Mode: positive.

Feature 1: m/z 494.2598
83.0493 100 C5H7O+
87.0442 23 C4H7O2+
93.0697 3
95.0493 3
95.0859 3
97.0648 3
99.0441 3
101.0598 43 C5H9O2+
105.0547 5 C4H9O3+
105.0700 3
107.0858 3
109.0646 3
109.1014 3
119.0855 4
123.0805 3
133.1013 3
135.0806 3
155.0705 20 C8H11O3+
169.0862 25 C9H13O3+
173.0811 9 C8H13O4+
183.1020 5 C10H15O3+
187.0968 11 C9H15O4+
191.0914 3
205.1071 4
255.1206 4
273.1338 10 C13H21O6+
287.1495 4 C14H23O6+
291.1449 4 C13H23O7+
C22H40NO11+; most likely C22H36O11 as [M+NH4]+. No structure assigned. Likely class: Carboxylic acids and derivatives. (p = 0.98). RT 8.6 min.

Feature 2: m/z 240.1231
79.0545 8 C6H7+
81.0701 20 C6H9+
83.0857 10 C6H11+
91.0543 9 C7H7+
93.0700 10 C7H9+
95.0856 43 C7H11+
97.1013 7 C7H13+
103.0543 29 C8H7+
105.0700 15 C8H9+
107.0854 9 C8H11+
109.1012 18 C8H13+
119.0855 6 C9H11+
121.0649 45 C8H9O+
121.1013 13 C9H13+
131.0492 32 C9H7O+
133.0650 6 C9H9O+
135.0805 100 C9H11O+
149.0597 13 C9H9O2+ (loss of C3H9NO2)
150.0631 13
159.0446 6 C10H7O2+ (loss of C2H11NO2)
163.0755 59 C10H11O2+ (loss of C2H7NO2)
183.1745 9
187.1483 7
190.1680 8
191.0702 19 C11H11O3+ (loss of CH7NO)
195.1018 70 C11H15O3+ (loss of CH3NO)
223.0966 17 C12H15O4+ (loss of NH3)
223.1701 8
The ion is C12H18NO4+. (p = 1.00). RT 8.6 min.

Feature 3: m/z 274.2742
75.0443 1 C3H7O2+
83.0856 1 C6H11+
85.1013 3 C6H13+
207.1383 1
212.2374 19 C14H30N+ (loss of C2H6O2)
225.1488 2
229.1624 1
239.1648 1
257.1753 1
274.2746 100 C16H36NO2+ (precursor)
The ion is C16H36NO2+. (p = 0.97). RT 8.7 min.

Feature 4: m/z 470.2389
85.0649 6 C5H9O+
87.0443 13 C4H7O2+
89.0598 6 C4H9O2+
93.0700 6 C7H9+
95.0856 6 C7H11+
99.0441 17 C5H7O2+
107.0858 6 C8H11+
109.0650 6 C7H9O+
109.1013 5 C8H13+
119.0858 7 C9H11+
133.1012 6 C10H13+
145.0861 100 C7H13O3+
149.0964 6 C10H13O+
157.1013 11 C12H13+
167.0704 6 C9H11O3+
171.1168 15 C13H15+
181.1011 36 C14H13+
185.0965 9 C13H13O+
199.1120 35 C14H15O+
203.1066 7 C13H15O2+
217.1228 13 C14H17O2+
227.1071 51 C15H15O2+
241.1231 12 C16H17O2+
245.1175 46 C15H17O3+
287.1284 8
375.1807 6 C21H27O6+ (loss of C2H9NO3)
403.1725 6
421.1895 6
The ion is C23H36NO9+. Likely class: Prenol lipids. (p = 1.00). RT 8.7 min.

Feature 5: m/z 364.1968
83.0494 12 C5H7O+
87.0441 7 C4H7O2+
93.0700 3
97.0649 7 C6H9O+
101.0233 4
101.0598 6 C5H9O2+
109.1012 3
111.0441 44 C6H7O2+
115.0391 100 C5H7O3+
115.0755 22 C6H11O2+
129.0547 23 C6H9O3+
131.0855 3
133.0496 4 C5H9O4+
133.1013 3
143.0704 35 C7H11O3+
149.0964 3
155.0707 8 C8H11O3+
159.0808 3
161.0811 30 C7H13O4+
183.1018 10 C10H15O3+
187.0967 93 C9H15O4+
215.1280 77 C11H19O4+
269.1540 4
301.1799 5
311.1636 3
329.1754 10
333.1549 3
347.1850 10
C16H30NO8+; most likely C16H26O8 as [M+NH4]+. No structure assigned. (p = 0.99). RT 8.7 min.

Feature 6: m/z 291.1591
93.0699 16 C7H9+
95.0492 32 C6H7O+
107.0856 14 C8H11+
109.0648 13 C7H9O+
115.0754 29 C6H11O2+
121.0649 60 C8H9O+
131.0857 12 C10H11+
133.0648 16 C9H9O+
135.0805 27 C9H11O+
143.0705 12 C7H11O3+
149.0962 16 C10H13O+
157.1014 15 C12H13+
159.0807 13 C11H11O+
163.0755 92 C10H11O2+
171.1171 16 C13H15+
173.0961 13 C12H13O+
175.1122 13 C12H15O+
177.0912 24 C11H13O2+
199.1119 22 C14H15O+ (loss of C3H8O3)
213.1275 17 C15H17O+ (loss of C2H6O3)
217.1226 27 C14H17O2+ (loss of C3H6O2)
231.1010 18 C14H15O3+ (loss of C3H8O)
231.1380 25 C15H19O2+ (loss of C2H4O2)
245.1541 13 C16H21O2+ (loss of CH2O2)
259.1331 100 C16H19O3+ (loss of CH4O)
273.1486 27 C17H21O3+ (loss of H2O)
273.1845 15
291.1591 70 C17H23O4+ (precursor)
The ion is C17H23O4+. (p = 1.00). RT 8.6 min.

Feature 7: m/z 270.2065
81.0701 4 C6H9+
93.0699 2 C7H9+
95.0856 12 C7H11+
105.0336 6
105.0699 3 C8H9+
107.0856 5 C8H11+
109.1012 3 C8H13+
111.0442 3
119.0856 7 C9H11+
121.0648 6
121.1012 7 C9H13+
131.0703 25
133.1012 8 C10H13+
135.1168 4 C10H15+
139.0754 4 C8H11O2+
147.1170 2
159.1170 5 C12H15+
163.0755 8
173.1326 5
175.1482 46 C13H19+ (loss of C2H9NO3)
179.1066 4
189.1638 5
193.1587 2
199.1483 4 C15H19+ (loss of H9NO3)
217.1589 28 C15H21O+ (loss of 2 H2O + NH3)
229.1619 3
235.1694 100 C15H23O2+ (loss of H2O + NH3)
253.1799 43 C15H25O3+ (loss of NH3)
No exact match. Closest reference: Oxandrolone, CC12COC(=O)CC1CCC1C2CCC2(C)C1CCC2(C)O ([M+NH4]+ 324.2533), shifted by -54.0470 (-C4H6). Ion C15H28NO3+, neutral C15H24O3. The scaffold is a hypothesis. RT 8.8 min.

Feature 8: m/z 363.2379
83.0494 21 C5H7O+
83.0858 5 C6H11+
89.0598 75 C4H9O2+
95.0857 5 C7H11+
101.0598 72 C5H9O2+
101.0962 9 C6H13O+
107.0704 27 C4H11O3+
107.0854 5 C8H11+
111.0441 100 C6H7O2+
113.0599 4 C6H9O2+
115.0755 8 C6H11O2+
121.1014 4 C9H13+
129.0547 74 C6H9O3+
143.0705 10 C7H11O3+
145.1224 39 C8H17O2+
147.0653 41 C6H11O4+
149.0963 4 C10H13O+
155.0704 73 C8H11O3+
157.0862 10 C8H13O3+
161.0811 9 C7H13O4+
163.1330 85 C8H19O3+
173.0811 95 C8H13O4+
183.1018 7 C10H15O3+
201.1121 11 C10H17O4+
215.1273 12 C11H19O4+
217.1068 17 C10H17O5+
245.1384 30 C12H21O5+
255.1590 10
C18H35O7+; most likely C18H34O7 as [M+H]+. No structure assigned. (p = 0.99). RT 8.6 min.

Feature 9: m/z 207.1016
87.0442 31 C4H7O2+
99.0441 2
119.0857 3
121.0649 100 C8H9O+ (loss of C4H6O2)
133.1012 3
147.0807 3
147.1169 4
161.1326 2
207.1014 5 C12H15O3+ (precursor)
The ion is C12H15O3+. (p = 1.00). RT 8.9 min.

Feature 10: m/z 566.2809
83.0494 78 C5H7O+
87.0442 51 C4H7O2+
101.0599 24 C5H9O2+
105.0548 10 C4H9O3+
155.0705 100 C8H11O3+
169.0862 30 C9H13O3+
173.0812 25 C8H13O4+
187.0970 8 C9H15O4+
191.0916 13 C8H15O5+
205.1067 3
241.1066 7 C12H17O5+
255.1229 7 C13H19O5+
259.1178 21 C12H19O6+
273.1335 13 C13H21O6+
277.1288 6 C12H21O7+
291.1438 5 C13H23O7+
345.1555 5 C16H25O8+
359.1701 9 C17H27O8+
363.1641 3
377.1807 5 C17H29O9+
C25H44NO13+; most likely C25H40O13 as [M+NH4]+. No structure assigned. Likely class: Carboxylic acids and derivatives. (p = 1.00). RT 8.7 min.

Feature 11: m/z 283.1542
81.0701 2
93.0700 2
95.0857 3
107.0856 2
109.1013 3
121.0649 4
123.0441 8 C7H7O2+
125.0598 9 C7H9O2+
145.1012 3
149.0599 3
159.1170 3
167.0705 14 C9H11O3+
173.0963 3
173.1325 2
177.0912 2
191.1067 3
201.0912 2
205.1224 4
219.1382 2
223.1331 100 C13H19O3+ (loss of C2H4O2)
233.1176 2
247.1696 2
251.1280 39 C14H19O4+ (loss of CH4O)
265.1810 2
The ion is C15H23O5+. (p = 1.00). RT 8.8 min.

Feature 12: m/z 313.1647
87.0442 57 C4H7O2+
89.0599 3
121.0649 100 C8H9O+
207.1018 49 C12H15O3+
Tentative composition C16H25O6+. (p = 0.85). RT 8.9 min.

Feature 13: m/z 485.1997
81.0702 1
83.0493 1
83.0858 1
93.0701 2 C7H9+
95.0492 1
95.0856 1
107.0855 2 C8H11+
109.0651 1
109.1012 2 C8H13+
119.0856 2 C9H11+
121.1014 1
123.0807 1
127.0370 1
133.1014 1
135.0804 1
137.0962 1
145.1015 1
147.0807 1
149.0965 1
195.0629 17 C8H12NaO4+
209.0787 17 C9H14NaO4+
213.0735 14 C8H14NaO5+
281.0998 7 C12H18NaO6+
295.1156 37 C13H20NaO6+
299.1106 25 C12H20NaO7+
381.1525 20 C17H26NaO8+
385.1475 8 C16H26NaO9+
485.1996 100 C21H34NaO11+ (precursor)
C21H34NaO11+; most likely C21H34O11 as [M+Na]+. No structure assigned. Likely class: Carboxylic acids and derivatives. (p = 0.98). RT 8.6 min.
Possible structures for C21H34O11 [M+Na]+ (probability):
  0.23 COC(=O)CC(C)OC(=O)CC(C)OC(=O)CC(C)OC(=O)CC(C)OC(=O)CC(C)O (in silico)
  0.77 none of these

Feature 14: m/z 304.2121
81.0701 12 C6H9+
85.0649 9 C5H9O+
93.0700 14 C7H9+
95.0856 14 C7H11+
105.0700 3
107.0855 3
113.0598 8 C6H9O2+
119.0856 4
121.1013 4 C9H13+
131.0856 3
133.1013 8 C10H13+
135.1169 14 C10H15+
145.1013 4
149.1327 23 C11H17+
159.1170 23 C12H15+
161.1327 3
177.1275 74 C12H17O+
179.1431 3
181.1224 12
187.1117 3
195.1382 7 C12H19O2+
205.1225 55 C13H17O2+ (loss of C2H13NO3)
209.1537 100 C13H21O2+ (loss of C2H9NO3)
219.1381 9 C14H19O2+ (loss of CH11NO3)
223.1328 6 C13H19O3+ (loss of C2H11NO2)
237.1487 49 C14H21O3+ (loss of CH9NO2)
255.1592 19 C14H23O4+ (loss of CH7NO)
287.1862 8 C15H27O5+ (loss of NH3)
The ion is C15H30NO5+. (p = 1.00). RT 8.9 min.

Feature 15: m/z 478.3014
81.0701 13 C6H9+
93.0698 13 C7H9+
95.0492 12 C6H7O+
95.0857 16 C7H11+
97.0649 14 C6H9O+
101.0597 14 C5H9O2+
105.0702 12 C8H9+
107.0858 14 C8H11+
109.0649 17 C7H9O+
111.0442 41 C6H7O2+
115.0756 20 C6H11O2+
119.0857 16 C9H11+
123.0804 12 C8H11O+
129.0547 40 C6H9O3+
133.1007 13 C10H13+
135.0807 12 C9H11O+
139.0756 15 C8H11O2+
143.0705 59 C7H11O3+
149.0964 12 C10H13O+
161.0811 71 C7H13O4+
171.1164 12 C13H15+
183.1025 15 C10H15O3+
201.1128 32 C10H17O4+
215.1279 100 C11H19O4+
361.1852 26 C17H29O8+
429.1889 13
443.1972 15
461.2142 16
C23H44NO9+; most likely C23H40O9 as [M+NH4]+. No structure assigned. (p = 0.97). RT 8.8 min.

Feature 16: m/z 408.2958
83.0494 6 C5H7O+
97.0650 3
99.0805 3
101.0598 3
107.0857 2
111.0441 24 C6H7O2+
115.0390 2
115.0755 12 C6H11O2+
129.0548 10 C6H9O3+
137.0598 5 C8H9O2+
143.0704 16 C7H11O3+
155.0704 26 C8H11O3+
161.0812 11 C7H13O4+
163.1333 4
173.0811 3
187.0967 100 C9H15O4+
217.1061 5
249.1335 5 C11H21O6+
313.1434 3
313.1802 3
341.1758 3
345.1712 3
345.2075 2
355.1905 3
359.1428 2
373.2055 6
391.1682 4
391.2201 4
C20H42NO7+; most likely C20H38O7 as [M+NH4]+. No structure assigned. (p = 0.92). RT 8.6 min.

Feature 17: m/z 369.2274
87.0442 58 C4H7O2+
89.0598 3
121.0649 64 C8H9O+
133.0860 4
161.0963 3
163.0755 16 C10H11O2+
177.1275 79 C12H17O+
207.1018 100 C12H15O3+
219.1379 4
263.1644 13 C16H23O3+
The ion is C20H33O6+. Likely class: Benzene and substituted derivatives. (p = 1.00). RT 8.9 min.

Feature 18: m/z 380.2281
83.0493 11 C5H7O+
89.0598 17 C4H9O2+
97.0648 5 C6H9O+
101.0597 18 C5H9O2+
103.0390 6 C4H7O3+
103.0754 13 C5H11O2+
107.0703 7 C4H11O3+
111.0441 72 C6H7O2+
115.0754 19 C6H11O2+
129.0546 36 C6H9O3+
143.0703 44 C7H11O3+
145.1224 13 C8H17O2+
147.0652 11 C6H11O4+
155.0703 15 C8H11O3+
157.0861 7 C8H13O3+
161.0809 31 C7H13O4+
163.1329 30 C8H19O3+
173.0809 26 C8H13O4+
183.1017 16 C10H15O3+
185.1173 7 C10H17O3+
201.1121 7 C10H17O4+
203.1277 18 C10H19O4+
215.1279 100 C11H19O4+
217.1069 7 C10H17O5+
229.1435 13 C12H21O4+
245.1385 12 C12H21O5+
255.1591 5 C14H23O4+
273.1697 4 C14H25O5+
Tentative composition C17H34NO8+. (p = 0.87). RT 8.7 min.

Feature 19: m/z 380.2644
83.0493 14 C5H7O+
83.0857 3
89.0598 61 C4H9O2+
101.0597 56 C5H9O2+
101.0961 8 C6H13O+
107.0703 24 C4H11O3+
111.0441 78 C6H7O2+
129.0546 60 C6H9O3+
143.0702 3
145.1223 42 C8H17O2+
147.0652 34 C6H11O4+
155.0703 59 C8H11O3+
157.0861 8 C8H13O3+
161.0808 3
163.1329 100 C8H19O3+
173.0809 92 C8H13O4+
183.1017 5 C10H15O3+
201.1120 20 C10H17O4+
215.1274 8
217.1069 23
245.1383 35
255.1590 14
271.1692 3
273.1695 14
291.1794 8
299.1639 3
345.1689 5
363.1801 5
C18H38NO7+; most likely C18H34O7 as [M+NH4]+. No structure assigned. (p = 1.00). RT 8.6 min.

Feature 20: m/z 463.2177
81.0700 4 C6H9+
87.0442 73 C4H7O2+
93.0702 5 C7H9+
95.0494 4 C6H7O+
95.0857 5 C7H11+
101.0598 31 C5H9O2+
105.0551 4 C4H9O3+
107.0856 6 C8H11+
109.0651 6 C7H9O+
109.1013 5 C8H13+
119.0704 31 C5H11O3+
119.0849 5 C9H11+
121.1011 5 C9H13+
123.0805 5 C8H11O+
133.1017 6 C10H13+
135.0805 5 C9H11O+
149.0964 5 C10H13O+
155.0705 100 C8H11O3+
157.1015 5 C12H13+
161.0958 4 C11H13O+
173.0813 25 C8H13O4+
184.0734 15 C9H12O4+•
187.0969 8 C9H15O4+
191.0919 7 C8H15O5+
205.1071 22 C9H17O5+
241.1056 5
259.1172 15 C12H19O6+
291.1432 10 C13H23O7+
C21H35O11+; most likely C21H34O11 as [M+H]+. No structure assigned. (p = 0.93). RT 8.7 min.

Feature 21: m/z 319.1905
81.0702 6 C6H9+
93.0700 7 C7H9+
95.0856 6 C7H11+
107.0856 10 C8H11+
109.1011 6 C8H13+
119.0856 6 C9H11+
121.1013 6 C9H13+
125.0963 6 C8H13O+
137.0963 6 C9H13O+
145.1014 7 C11H13+
149.0963 15 C10H13O+
157.1014 6 C12H13+
165.0912 100 C10H13O2+
171.1172 6 C13H15+
175.1121 6 C12H15O+
177.0912 10 C11H13O2+
189.0911 11 C12H13O2+
191.1068 6 C12H15O2+
199.1115 7 C14H15O+
203.1068 28 C13H15O2+
217.1232 6 C14H17O2+
241.1229 6 C16H17O2+ (loss of C3H10O2)
255.1749 8 C18H23O+ (loss of CH2O2 + H2O)
273.1491 7 C17H21O3+ (loss of C2H6O)
273.1850 8 C18H25O2+ (loss of CH2O2)
283.1695 28 C19H23O2+ (loss of 2 H2O)
301.1799 34 C19H25O3+ (loss of H2O)
319.1908 20 C19H27O4+ (precursor)
C19H27O4+; most likely C19H26O4 as [M+H]+. No structure assigned. (p = 0.83). RT 8.8 min.
Possible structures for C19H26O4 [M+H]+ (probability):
  0.12 Cc1c(C)c2c(c(C)c1O)C=CC(C)(CCCC(C)C(=O)O)O2 (in silico)
  0.88 none of these

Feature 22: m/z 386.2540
87.0442 42 C4H7O2+
89.0598 3
121.0648 39 C8H9O+
133.0860 4
163.0754 12 C10H11O2+
177.1275 56 C12H17O+
207.1017 100 C12H15O3+
219.1380 3
263.1643 17
313.1647 12 C16H25O6+ (loss of C4H11N)
The ion is C20H36NO6+. Likely class: Benzene and substituted derivatives. (p = 1.00). RT 8.9 min.

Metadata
Source given for the study: environmental samples
Acquired on: Q Exactive
Study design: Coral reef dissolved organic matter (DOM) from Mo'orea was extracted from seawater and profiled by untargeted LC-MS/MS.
Setting: coral reef, Mo'orea
Method: Q Exactive LC-MS/MS, PPL extract
Material: seawater DOM (PPL extract)
Project: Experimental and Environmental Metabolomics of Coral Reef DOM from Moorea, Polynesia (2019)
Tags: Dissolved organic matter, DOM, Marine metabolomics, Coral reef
